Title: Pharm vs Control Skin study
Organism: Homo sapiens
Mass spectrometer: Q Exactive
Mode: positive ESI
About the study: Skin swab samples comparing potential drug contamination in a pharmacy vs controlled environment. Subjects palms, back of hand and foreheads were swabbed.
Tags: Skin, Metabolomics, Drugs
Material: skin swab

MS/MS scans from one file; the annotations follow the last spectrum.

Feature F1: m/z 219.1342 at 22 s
dominant (over 30%):
74.0604 [C3H8NO+ (C6H11NO3 lost)] 86.0966 [C5H12N+ (C4H7NO4 lost)]
intermediate (5 to 30%):
56.0500 [C3H6N+ (C6H13NO4 lost)] 72.0811 [C4H10N+ (C5H9NO4 lost)] 118.0868 [C5H12NO2+ (C4H7NO2 lost)] 173.1286 [C8H17N2O2+ (CH2O2 lost)] 219.1341 [C9H19N2O4+ precursor]
minor (up to 5%):
84.0446 [C4H6NO+ (C5H13NO3 lost)] 130.0498 155.0454
Feature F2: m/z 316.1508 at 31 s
dominant (over 30%):
72.0812 [C4H10N+] 106.0500 [C3H8NO3+] 183.1130 [C9H15N2O2+ (C4H7NO4 lost)]
intermediate (5 to 30%):
60.0448 [C2H6NO+] 70.0656 [C4H8N+] 84.0448 [C4H6NO+] 88.0393 [C3H6NO2+] 138.0917 [C8H12NO+ (C5H10N2O5 lost)] 155.1183 [C8H15N2O+ (C5H7NO5 lost)] 203.1030 [C8H15N2O4+ (C5H7NO2 lost)]
Feature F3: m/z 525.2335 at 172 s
dominant (over 30%):
137.0600 [C8H9O2+] 163.0752 [C10H11O2+]
intermediate (5 to 30%):
91.8904 133.0647 [C9H9O+] 147.0797 [C10H11O+] 151.0754 [C9H11O2+] 217.0870 [C13H13O3+] 295.1328 327.1610
minor (up to 5%):
107.1043
Feature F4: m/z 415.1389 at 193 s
dominant (over 30%):
107.0493 [C7H7O+] 167.0706 [C9H11O3+] 181.0498 [C9H9O4+] 233.0807 [C13H13O4+ (C9H10O4 lost)]
intermediate (5 to 30%):
125.0597 [C7H9O2+] 125.0962 [C8H13O+] 201.0545 [C12H9O3+] 205.0862 [C12H13O3+] 209.1176 [C12H17O3+] 387.1427
Feature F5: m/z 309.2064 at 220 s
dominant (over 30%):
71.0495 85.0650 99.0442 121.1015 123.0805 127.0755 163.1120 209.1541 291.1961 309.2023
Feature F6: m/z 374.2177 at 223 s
dominant (over 30%):
59.0497 [C3H7O+] 93.0700 [C7H9+] 139.0757 [C8H11O2+]
intermediate (5 to 30%):
99.0444 [C5H7O2+] 121.0653 [C8H9O+] 137.0596 [C8H9O2+] 141.0907 [C8H13O2+] 169.0862 [C9H13O3+] 197.0813 [C10H13O4+ (C8H19NO3 lost)] 357.1902 [C18H29O7+ (NH3 lost)]
Feature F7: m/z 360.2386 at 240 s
dominant (over 30%):
95.0855 [C7H11+] 113.0961 [C7H13O+] 155.1068 [C9H15O2+]
intermediate (5 to 30%):
111.0806 [C7H11O+] 123.0805 125.0965 [C8H13O+] 137.0962 [C9H13O+] 169.0861 [C9H13O3+ (C9H21NO3 lost)] 311.1861 [C17H27O5+ (CH7NO lost)] 311.8641
Feature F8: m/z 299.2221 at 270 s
dominant (over 30%):
67.0546 [C5H7+] 71.0859 [C5H11+] 81.0702 [C6H9+] 95.0856 [C7H11+] 99.0806 [C6H11O+] 109.1014 [C8H13+ (C9H18O4 lost)]
intermediate (5 to 30%):
83.0859 [C6H11+] 97.1015 [C7H13+] 123.1171 [C9H15+ (C8H16O4 lost)] 299.2249 [C17H31O4+ precursor]
Feature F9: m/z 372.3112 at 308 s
dominant (over 30%):
85.0286 [C4H5O2+] 89.0601 107.0703 [C4H11O3+] 372.3116 [C21H42NO4+ precursor]
intermediate (5 to 30%):
57.0706 [C4H9+] 60.0816 [C3H10N+] 71.0860 [C5H11+] 83.0855 [C6H11+] 93.0700 [C7H9+] 275.2588 [C16H35O3+ (C5H7NO lost)]
Feature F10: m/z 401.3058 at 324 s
dominant (over 30%):
401.3060 [C26H41O3+ precursor]
intermediate (5 to 30%):
81.0701 [C6H9+] 95.0856 [C7H11+] 113.0963 [C7H13O+] 119.0858 [C9H11+] 135.1169 [C10H15+] 147.1167 [C11H15+] 149.1328 [C11H17+] 173.1326 [C13H17+] 365.2858
Feature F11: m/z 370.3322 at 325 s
dominant (over 30%):
281.2483 [C18H33O2+ (C4H11NO lost)]
intermediate (5 to 30%):
67.0548 [C5H7+] 69.0703 [C5H9+] 81.0703 [C6H9+] 83.0858 [C6H11+] 91.8913 95.0854 [C7H11+] 109.1014 [C8H13+] 149.1425 370.3331 [C22H44NO3+ precursor]
Feature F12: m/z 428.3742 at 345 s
dominant (over 30%):
309.2788 [C20H37O2+ (C5H13NO2 lost)] 428.3742 [C25H50NO4+ precursor]
intermediate (5 to 30%):
57.0704 [C4H9+] 69.0702 [C5H9+] 83.0860 [C6H11+] 91.8924 193.9597
minor (up to 5%):
81.0701 [C6H9+] 95.0861 [C7H11+] 97.0653 [C6H9O+]

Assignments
F1 (219.1342): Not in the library, but it fragments like Thr-Ile (CCC(C)C(NC(=O)C(N)C(C)O)C(=O)O) offset by -14.0157 = -CH2. 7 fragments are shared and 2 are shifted. Ion C9H19N2O4+, neutral C9H18N2O4. The scaffold is a hypothesis.
F2 (316.1508): Likely formula C13H21N3O6 ([M+H]+, ion C13H22N3O6+).
Structure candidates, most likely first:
Glu-Val-Ser, CC(C)C(NC(=O)C(N)CCC(=O)O)C(=O)NC(CO)C(=O)O as [M+H-H2O]+, p=0.17
CC(C)C(NC(=O)C1CCC(=O)N1)C(=O)NC(CO)C(=O)O as [M+H]+ (in silico), p=0.05
not listed, p=0.78
F3 (525.2335): Likely formula C26H36O11 ([M+H]+, ion C26H37O11+).
Structure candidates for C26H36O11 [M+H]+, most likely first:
Secoisolariciresinol monoglucoside, COc1cc(CC(CO)C(COC2OC(CO)C(O)C(O)C2O)Cc2ccc(O)c(OC)c2)ccc1O, p=0.27
not listed, p=0.73
F4 (415.1389): Composition C22H23O8+; not identified further.
Structure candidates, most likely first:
COc1cc(C=C(C=O)C(C=O)=Cc2cc(OC)c(O)c(OC)c2)cc(OC)c1O as [M+H]+, p=0.19
C=C(C(=O)c1cc(OC)c(O)c(OC)c1)C(CO)C(=O)c1cc(OC)c(O)c(OC)c1 as [M+H-H2O]+, p=0.07
COc1cc(C2OC(=O)C3C(c4cc(OC)c(O)c(OC)c4)OCC23)cc(OC)c1O as [M+H-H2O]+ (in silico), p=0.04
not listed, p=0.70
F5 (309.2064): Unknown.
F6 (374.2177): Likely formula C18H28O7 ([M+NH4]+, ion C18H32NO7+).
F7 (360.2386): Likely formula C18H30O6 ([M+NH4]+, ion C18H34NO6+).
F8 (299.2221): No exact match. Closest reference: FA 18:2;O ([M+H]+ 297.2424), shifted by +1.9793 (+O -CH2). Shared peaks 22, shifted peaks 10. Ion C17H31O4+, neutral C17H30O4. The formula is firmer than the structure.
F9 (372.3112): Composition C21H42NO4+; not identified further.
F10 (401.3058): Composition C26H41O3+; not identified further.
F11 (370.3322): Composition C22H44NO3+; not identified further.
Structure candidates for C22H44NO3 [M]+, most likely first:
CCCCCCC=CCCCCCCCC(=O)OCC[N+](C)(C)CCO (in silico), p=0.12
not listed, p=0.88
F12 (428.3742): Composition C25H50NO4+; not identified further.
